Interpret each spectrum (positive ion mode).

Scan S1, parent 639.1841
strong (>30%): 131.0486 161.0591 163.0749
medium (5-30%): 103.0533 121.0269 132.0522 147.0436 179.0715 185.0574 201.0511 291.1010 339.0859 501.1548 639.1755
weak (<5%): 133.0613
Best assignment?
C34H32NaO11+; most likely C34H32O11 as [M+Na]+. No structure assigned. Likely class: Furanoid lignans. Retention time: 5.9 min.
Structure candidates for C34H32O11 [M+Na]+, most likely first: COc1cc(C(O)C(COC(=O)c2ccc(O)cc2)Oc2ccc(C=CCOC(=O)c3ccc(O)cc3)cc2OC)ccc1O (in silico): 0.16; COc1ccc(C(O)C(COC(=O)c2ccc(O)cc2)Oc2ccc(C=CCOC(=O)c3ccc(O)cc3)cc2OC)cc1O (in silico): 0.08; not listed: 0.76
Assigned peaks: 103.0533 C8H7+; 131.0486 C9H7O+; 133.0613 C7H10NaO+; 147.0436 C9H7O2+; 161.0591 C10H9O2+; 163.0749 C10H11O2+; 185.0574 C10H10NaO2+; 201.0511 C10H10NaO3+; 291.1010 C19H15O3+; 339.0859 C19H15O6+; 501.1548 C29H25O8+

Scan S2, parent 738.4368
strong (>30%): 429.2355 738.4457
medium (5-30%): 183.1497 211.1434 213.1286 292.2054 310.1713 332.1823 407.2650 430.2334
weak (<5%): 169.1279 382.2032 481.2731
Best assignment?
No annotation. Retention time: 3.7 min.

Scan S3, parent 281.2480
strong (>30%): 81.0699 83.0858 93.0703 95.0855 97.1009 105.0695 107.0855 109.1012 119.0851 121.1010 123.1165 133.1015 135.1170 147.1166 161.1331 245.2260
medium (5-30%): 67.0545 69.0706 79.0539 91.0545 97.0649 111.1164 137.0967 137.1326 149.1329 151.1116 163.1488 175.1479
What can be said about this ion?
Composition C18H33O2+; not identified further. Likely class: Fatty Acyls. Retention time: 7.3 min.
Assigned peaks: 67.0545 C5H7+; 69.0706 C5H9+; 79.0539 C6H7+; 81.0699 C6H9+; 83.0858 C6H11+; 91.0545 C7H7+; 93.0703 C7H9+; 95.0855 C7H11+; 97.0649 C6H9O+; 97.1009 C7H13+; 105.0695 C8H9+; 107.0855 C8H11+; 109.1012 C8H13+; 111.1164 C8H15+; 119.0851 C9H11+; 121.1010 C9H13+; 123.1165 C9H15+; 133.1015 C10H13+; 135.1170 C10H15+; 137.0967 C9H13O+; 137.1326 C10H17+; 147.1166 C11H15+; 149.1329 C11H17+; 151.1116 C10H15O+; 163.1488 C12H19+; 245.2260 C18H29+ (2 H2O lost)

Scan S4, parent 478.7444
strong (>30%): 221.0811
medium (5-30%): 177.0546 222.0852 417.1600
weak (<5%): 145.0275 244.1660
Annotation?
Not annotated. Retention time: 3.4 min.

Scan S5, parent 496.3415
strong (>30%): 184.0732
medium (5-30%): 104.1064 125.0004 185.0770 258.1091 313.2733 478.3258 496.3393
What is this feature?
Level 3: LPC 16:0 | C24H50NO7P | [M+H]+. Retention time: 7.0 min.
Assigned peaks: 104.1064 C5H14NO+; 125.0004 C2H6O4P+; 184.0732 C5H15NO4P+; 258.1091 C8H21NO6P+; 313.2733 C19H37O3+; 496.3393 C24H51NO7P+ precursor

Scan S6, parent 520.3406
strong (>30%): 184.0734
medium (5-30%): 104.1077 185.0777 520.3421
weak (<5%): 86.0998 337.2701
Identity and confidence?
lysophosphatidylcholine; LPC 18:2; C26H50NO7P; [M+H]+. Retention time: 6.8 min.
Assigned peaks: 104.1077 C5H14NO+; 184.0734 C5H15NO4P+; 520.3421 C26H51NO7P+ precursor

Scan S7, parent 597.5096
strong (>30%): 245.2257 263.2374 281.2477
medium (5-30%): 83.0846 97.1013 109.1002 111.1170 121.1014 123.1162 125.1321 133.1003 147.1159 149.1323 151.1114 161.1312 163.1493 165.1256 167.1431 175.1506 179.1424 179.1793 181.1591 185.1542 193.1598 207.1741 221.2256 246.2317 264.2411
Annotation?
Composition C36H69O6+; not identified further. Likely class: Fatty Acyls. Retention time: 7.3 min.
Assigned peaks: 83.0846 C6H11+; 97.1013 C7H13+; 109.1002 C8H13+; 111.1170 C8H15+; 121.1014 C9H13+; 123.1162 C9H15+; 125.1321 C9H17+; 133.1003 C10H13+; 147.1159 C11H15+; 149.1323 C11H17+; 151.1114 C10H15O+; 167.1431 C11H19O+; 179.1424 C12H19O+; 179.1793 C13H23+; 181.1591 C12H21O+; 185.1542 C11H21O2+; 207.1741 C14H23O+; 221.2256 C16H29+; 245.2257 C18H29+; 263.2374 C18H31O+; 281.2477 C18H33O2+

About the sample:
Source given for the study: food metagenome
Acquired on: maXis
Run details: food category: food_source_plant; setting: solid material, frozen; extract: ethanol-water (19:1); method: C18 reverse phase UHPLC, ESI positive, Bruker maXis impact HD; material: Vegetables_pickled
Study: GFOP - Food - Beverage - Data set 1
Repository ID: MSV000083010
